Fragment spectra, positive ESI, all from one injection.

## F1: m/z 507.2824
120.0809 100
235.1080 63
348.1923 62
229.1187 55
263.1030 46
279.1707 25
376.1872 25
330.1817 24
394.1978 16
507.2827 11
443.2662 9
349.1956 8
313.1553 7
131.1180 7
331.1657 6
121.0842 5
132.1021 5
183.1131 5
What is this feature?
C25H39N4O7+; most likely C25H38N4O7 as [M+H]+. No structure assigned. Class: Polypeptides. Estimated probability 1.00. It comes off at 3.5 min.
Fragment ions: 507.2827 C25H39N4O7+ precursor; 443.2662 C24H35N4O4+ loss of CH2O2 + H2O; 394.1978 C19H28N3O6+; 376.1872 C19H26N3O5+; 348.1923 C18H26N3O4+; 331.1657 C18H23N2O4+; 330.1817 C18H24N3O3+; 313.1553 C18H21N2O3+; 279.1707 C15H23N2O3+; 263.1030 C13H15N2O4+; 235.1080 C12H15N2O3+; 229.1187 C10H17N2O4+; 183.1131 C9H15N2O2+; 132.1021 C6H14NO2+; 131.1180 C6H15N2O+

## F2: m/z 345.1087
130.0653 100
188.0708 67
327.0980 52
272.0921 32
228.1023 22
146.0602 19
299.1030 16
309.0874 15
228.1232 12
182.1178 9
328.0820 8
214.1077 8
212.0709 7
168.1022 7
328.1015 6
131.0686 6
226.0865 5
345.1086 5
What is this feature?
C17H17N2O6+; most likely C17H16N2O6 as [M+H]+. No structure assigned. Estimated probability 0.96. It comes off at 3.6 min.
Fragment ions: 345.1086 C17H17N2O6+ precursor; 328.0820 C17H14NO6+ loss of NH3; 327.0980 C17H15N2O5+ loss of H2O; 309.0874 C17H13N2O4+ loss of 2 H2O; 299.1030 C16H15N2O4+ loss of CH2O2; 272.0921 C15H14NO4+ loss of C2H3NO2; 228.1023 C14H14NO2+; 226.0865 C14H12NO2+; 212.0709 C13H10NO2+; 188.0708 C11H10NO2+; 146.0602 C9H8NO+; 130.0653 C9H8N+

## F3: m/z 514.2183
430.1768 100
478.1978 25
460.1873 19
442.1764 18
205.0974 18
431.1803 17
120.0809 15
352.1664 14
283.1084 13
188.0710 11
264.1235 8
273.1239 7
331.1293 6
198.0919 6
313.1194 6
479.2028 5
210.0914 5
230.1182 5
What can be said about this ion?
C26H32N3O8+; most likely C26H31N3O8 as [M+H]+. No structure assigned. Class: Carboxylic acids and derivatives. Estimated probability 0.94. It comes off at 3.6 min.
Fragment ions: 478.1978 C26H28N3O6+ loss of 2 H2O; 460.1873 C26H26N3O5+ loss of 3 H2O; 442.1764 C26H24N3O4+ loss of H8O4; 430.1768 C25H24N3O4+ loss of CH8O4; 352.1664 C20H22N3O3+; 331.1293 C17H19N2O5+; 313.1194 C17H17N2O4+; 283.1084 C16H15N2O3+; 273.1239 C15H17N2O3+; 264.1235 C14H18NO4+; 230.1182 C14H16NO2+; 210.0914 C14H12NO+; 205.0974 C11H13N2O2+; 198.0919 C13H12NO+; 188.0710 C11H10NO2+
Ranked candidates for C26H31N3O8 [M+H]+: O=C(O)C(Cc1c[nH]c2ccccc12)NC(=O)C(Cc1ccccc1)NCC(=O)C(O)C(O)C(O)CO (in silico), p=0.15; not listed, p=0.85

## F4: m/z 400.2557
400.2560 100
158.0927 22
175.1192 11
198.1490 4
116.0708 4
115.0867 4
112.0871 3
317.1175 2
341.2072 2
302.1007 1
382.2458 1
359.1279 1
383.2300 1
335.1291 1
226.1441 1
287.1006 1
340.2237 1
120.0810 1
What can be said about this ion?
C18H34N5O5+; most likely C18H33N5O5 as [M+H]+. No structure assigned. Class: Carboxylic acids and derivatives. Estimated probability 0.97. It comes off at 3.8 min.
Fragment ions: 400.2560 C18H34N5O5+ precursor; 383.2300 C18H31N4O5+ loss of NH3; 382.2458 C18H32N5O4+ loss of H2O; 341.2072 C17H29N2O5+ loss of CH5N3; 198.1490 C11H20NO2+; 175.1192 C6H15N4O2+; 158.0927 C6H12N3O2+; 116.0708 C5H10NO2+; 115.0867 C5H11N2O+; 112.0871 C5H10N3+

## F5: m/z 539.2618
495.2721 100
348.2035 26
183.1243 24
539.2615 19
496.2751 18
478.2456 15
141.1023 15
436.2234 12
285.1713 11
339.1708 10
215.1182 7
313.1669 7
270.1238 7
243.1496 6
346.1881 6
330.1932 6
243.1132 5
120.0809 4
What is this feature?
C27H35N6O6+; most likely C27H34N6O6 as [M+H]+. No structure assigned. Class: Carboxylic acids and derivatives. Estimated probability 0.95. It comes off at 3.5 min.
Fragment ions: 539.2615 C27H35N6O6+ precursor; 495.2721 C26H35N6O4+ loss of CO2; 478.2456 C26H32N5O4+ loss of CH3NO2; 436.2234 C25H30N3O4+; 348.2035 C17H26N5O3+; 346.1881 C17H24N5O3+; 339.1708 C20H23N2O3+; 330.1932 C17H24N5O2+; 313.1669 C17H21N4O2+; 285.1713 C16H21N4O+; 270.1238 C15H16N3O2+; 243.1496 C15H19N2O+; 243.1132 C14H15N2O2+; 215.1182 C13H15N2O+; 183.1243 C8H15N4O+; 141.1023 C7H13N2O+

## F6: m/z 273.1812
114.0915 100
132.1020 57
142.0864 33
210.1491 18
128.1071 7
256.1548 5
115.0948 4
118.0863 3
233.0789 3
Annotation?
C13H25N2O4+; most likely C13H24N2O4 as [M+H]+. No structure assigned. Class: Carboxylic acids and derivatives. Estimated probability 0.99. It comes off at 3.5 min.
Fragment ions: 256.1548 C13H22NO4+ loss of NH3; 210.1491 C12H20NO2+ loss of CH5NO2; 142.0864 C7H12NO2+; 132.1020 C6H14NO2+; 128.1071 C7H14NO+; 114.0915 C6H12NO+

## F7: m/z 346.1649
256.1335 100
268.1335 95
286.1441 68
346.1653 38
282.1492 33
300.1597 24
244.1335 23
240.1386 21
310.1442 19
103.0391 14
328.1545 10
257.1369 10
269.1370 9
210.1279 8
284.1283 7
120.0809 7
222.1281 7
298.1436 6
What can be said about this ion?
C19H24NO5+; most likely C19H23NO5 as [M+H]+. No structure assigned. Estimated probability 0.89. It comes off at 3.8 min.
Fragment ions: 346.1653 C19H24NO5+ precursor; 328.1545 C19H22NO4+ loss of H2O; 310.1442 C19H20NO3+ loss of 2 H2O; 300.1597 C18H22NO3+ loss of CH2O2; 298.1436 C18H20NO3+ loss of CH4O2; 286.1441 C17H20NO3+ loss of C2H4O2; 284.1283 C17H18NO3+ loss of C2H6O2; 282.1492 C18H20NO2+ loss of CH2O2 + H2O; 268.1335 C17H18NO2+ loss of C2H6O3; 256.1335 C16H18NO2+ loss of C3H6O3; 244.1335 C15H18NO2+; 240.1386 C16H18NO+; 222.1281 C16H16N+; 210.1279 C15H16N+; 103.0391 C4H7O3+

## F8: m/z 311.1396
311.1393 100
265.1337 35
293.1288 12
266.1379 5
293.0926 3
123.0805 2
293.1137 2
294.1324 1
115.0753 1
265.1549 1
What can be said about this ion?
C18H19N2O3+; most likely C18H18N2O3 as [M+H]+. No structure assigned. Estimated probability 0.80. It comes off at 3.6 min.
Fragment ions: 311.1393 C18H19N2O3+ precursor; 293.1288 C18H17N2O2+ loss of H2O; 265.1337 C17H17N2O+ loss of CH2O2; 123.0805 C8H11O+

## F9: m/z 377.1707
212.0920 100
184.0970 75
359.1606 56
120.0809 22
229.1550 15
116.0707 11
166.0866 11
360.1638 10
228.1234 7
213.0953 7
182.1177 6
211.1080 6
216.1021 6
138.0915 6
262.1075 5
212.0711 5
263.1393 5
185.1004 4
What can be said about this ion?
C19H25N2O6+; most likely C19H24N2O6 as [M+H]+. No structure assigned. Class: Carboxylic acids and derivatives. Estimated probability 0.97. It comes off at 3.6 min.
Fragment ions: 359.1606 C19H23N2O5+ loss of H2O; 263.1393 C14H19N2O3+; 262.1075 C14H16NO4+; 229.1550 C11H21N2O3+; 228.1234 C11H18NO4+; 216.1021 C13H14NO2+; 212.0920 C10H14NO4+; 212.0711 C13H10NO2+; 211.1080 C10H15N2O3+; 184.0970 C9H14NO3+; 182.1177 C10H16NO2+; 166.0866 C9H12NO2+; 138.0915 C8H12NO+; 116.0707 C5H10NO2+
Ranked candidates for C19H24N2O6 [M+H]+: O=C(O)CCCC(=O)N1CCCC1C(=O)NC(Cc1ccccc1)C(=O)O (in silico), p=0.16; not listed, p=0.84

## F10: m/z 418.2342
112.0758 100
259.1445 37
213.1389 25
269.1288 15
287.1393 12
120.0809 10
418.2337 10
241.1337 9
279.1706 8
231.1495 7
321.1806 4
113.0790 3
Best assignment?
C22H32N3O5+; most likely C22H31N3O5 as [M+H]+. No structure assigned. Class: Carboxylic acids and derivatives. Estimated probability 0.88. It comes off at 3.6 min.
Fragment ions: 418.2337 C22H32N3O5+ precursor; 287.1393 C16H19N2O3+; 279.1706 C15H23N2O3+; 269.1288 C16H17N2O2+; 259.1445 C15H19N2O2+; 241.1337 C15H17N2O+; 231.1495 C14H19N2O+; 213.1389 C14H17N2+; 112.0758 C6H10NO+

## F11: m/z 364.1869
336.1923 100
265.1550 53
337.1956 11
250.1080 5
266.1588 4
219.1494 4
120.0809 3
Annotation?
C18H26N3O5+; most likely C18H25N3O5 as [M+H]+. No structure assigned. Estimated probability 0.86. It comes off at 3.6 min.
Fragment ions: 336.1923 C17H26N3O4+ loss of CO; 265.1550 C14H21N2O3+ loss of C4H5NO2; 250.1080 C13H16NO4+

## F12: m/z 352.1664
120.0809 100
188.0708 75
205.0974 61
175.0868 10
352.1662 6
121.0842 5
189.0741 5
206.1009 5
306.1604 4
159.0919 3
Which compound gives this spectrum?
H-phe-trp-oh, C20H21N3O3, [M+H]+, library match (level 2). SMILES c1cccc(CC(N)C(=O)NC(Cc2c[nH]c3ccccc23)C(=O)O)c1. (Organic acids and derivatives > Carboxylic acids and derivatives). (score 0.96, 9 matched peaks). It comes off at 3.6 min.
Fragment ions: 352.1662 C20H22N3O3+ precursor; 306.1604 C19H20N3O+ loss of CH2O2; 205.0974 C11H13N2O2+ (piece *NC(Cc1c[nH]c2ccccc12)C(=O)O); 188.0708 C11H10NO2+ (piece *C(Cc1c[nH]c2ccccc12)C(=O)O); 175.0868 C10H11N2O+; 159.0919 C10H11N2+ tryptophan immonium

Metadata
Sample origin: Streptomyces sp. OV198
Mass spectrometer: Q Exactive
Study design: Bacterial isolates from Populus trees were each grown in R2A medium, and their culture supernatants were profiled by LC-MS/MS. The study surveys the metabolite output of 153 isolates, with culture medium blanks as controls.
Sample metadata: strain: Streptomyces sp. OV198; medium: R2A; extract: methanol-water (1:1); method: C18 reverse phase, positive mode, Q Exactive; material: culture supernatant
Study: Populus trees 153 microbial isolates
